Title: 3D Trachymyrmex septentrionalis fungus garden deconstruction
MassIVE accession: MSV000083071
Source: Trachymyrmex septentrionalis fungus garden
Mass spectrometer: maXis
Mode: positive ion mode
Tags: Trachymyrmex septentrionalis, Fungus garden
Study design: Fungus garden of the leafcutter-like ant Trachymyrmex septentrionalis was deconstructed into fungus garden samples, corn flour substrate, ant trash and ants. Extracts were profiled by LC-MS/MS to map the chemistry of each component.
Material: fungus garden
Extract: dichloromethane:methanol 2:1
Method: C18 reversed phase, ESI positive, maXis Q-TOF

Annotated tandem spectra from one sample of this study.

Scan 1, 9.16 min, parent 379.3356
(131.087 3948);
(145.101 7666) C11H13+;
(157.102 6870) C12H13+;
(159.117 10000) C12H15+;
(171.118 5049) C13H15+;
(173.134 3796) C13H17+;
(199.149 5186) C15H19+;
(253.198 5566);
(340.357 9814);
(379.335 3567) C28H43+ (precursor)
Result: Ion formula C28H43+; adduct and structure open. Confidence 0.99.

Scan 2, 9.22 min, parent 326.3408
(95.089 170);
(97.103 444);
(98.098 239);
(186.184 180);
(266.287 262) C18H36N+ (C3H8O lost);
(270.280 217) C17H36NO+ (C4H8 lost);
(294.313 256);
(308.331 1688) C21H42N+ (H2O lost);
(309.321 194);
(326.341 10000) C21H44NO+ (precursor)
Result: Ion formula C21H44NO+; adduct and structure open. Confidence 0.93.

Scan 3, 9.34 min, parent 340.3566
(97.101 60) C7H13+;
(98.098 114);
(109.100 53) C8H13+;
(111.119 65);
(112.113 70) C7H14N+;
(154.162 52);
(322.349 1063) C22H44N+ (H2O lost);
(323.351 257);
(338.339 292);
(340.357 10000) C22H46NO+ (precursor)
Result: Ion C22H46NO+, likely [M+H]+ of C22H45NO; structure open. Confidence 0.91.
Ranked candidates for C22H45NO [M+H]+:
- 2-[[(Z)-icos-11-enyl]amino]ethanol, CCCCCCCCC=CCCCCCCCCCCNCCO 0.28
- 3-(nonadec-1-enylamino)propan-1-ol, CCCCCCCCCCCCCCCCCC=CNCCCO 0.06
- CCCCCCCCCCCCCCCCC1CCC(O)C(C)N1 (in silico) 0.03
- other 0.63

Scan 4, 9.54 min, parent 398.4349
(97.065 1831);
(109.065 3333);
(310.347 10000) C21H44N+ (C5H12O lost);
(311.349 2395);
(312.361 1843);
(328.358 6655) C21H46NO+ (C5H10 lost);
(329.362 1019);
(396.418 1239);
(396.457 1696);
(398.440 1951) C26H56NO+ (precursor)
Result: Ion formula C26H56NO+; adduct and structure open. Confidence 0.94.

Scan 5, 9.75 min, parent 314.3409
(156.177 319);
(170.191 382);
(212.237 572) C14H30N+;
(226.253 1918) C15H32N+ (C5H12O lost);
(244.266 811);
(254.285 613) C17H36N+ (C3H8O lost);
(268.295 647);
(282.316 10000) C19H40N+ (CH4O lost);
(283.318 2368);
(314.343 1123) C20H44NO+ (precursor)
Result: Ion C20H44NO+, likely [M+H]+ of C20H43NO; structure open. Confidence 0.92.

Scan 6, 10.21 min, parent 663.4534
(383.140 1002) C22H24O4P+;
(439.202 3909);
(440.205 787);
(495.264 10000);
(496.267 2991);
(551.328 5874) C34H48O4P+;
(552.330 2094);
(607.393 2294) C38H56O4P+ (C4H8 lost);
(608.392 948);
(663.457 593) C42H64O4P+ (precursor)
Result: [M+H]+ of Tris(2,4-di-tert-butylphenyl)phosphate (C42H63O4P); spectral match. CC(C)(C)c1ccc(OP(=O)(Oc2ccc(C(C)(C)C)cc2C(C)(C)C)Oc2ccc(C(C)(C)C)cc2C(C)(C)C)c(C(C)(C)C)c1

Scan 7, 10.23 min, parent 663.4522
(383.140 857) C22H24O4P+;
(439.201 4282);
(440.204 1047);
(495.264 10000);
(496.266 2957);
(497.273 656);
(551.327 5029) C34H48O4P+;
(552.329 1854);
(607.390 2278) C38H56O4P+ (C4H8 lost);
(608.394 832)
Result: Putatively Tris(2,4-di-tert-butylphenyl)phosphate (C42H63O4P, [M+H]+): CC(C)(C)c1ccc(OP(=O)(Oc2ccc(C(C)(C)C)cc2C(C)(C)C)Oc2ccc(C(C)(C)C)cc2C(C)(C)C)c(C(C)(C)C)c1 A positional isomer or stereoisomer could give the same spectrum.

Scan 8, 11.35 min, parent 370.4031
(184.207 370);
(254.291 353);
(268.302 312);
(282.315 10000) C19H40N+ (C5H12O lost);
(283.320 2445);
(284.329 903);
(300.327 5518) C19H42NO+ (C5H10 lost);
(301.328 805);
(370.403 976) C24H52NO+ (precursor)
Result: Ion formula C24H52NO+; adduct and structure open. Confidence 0.99.
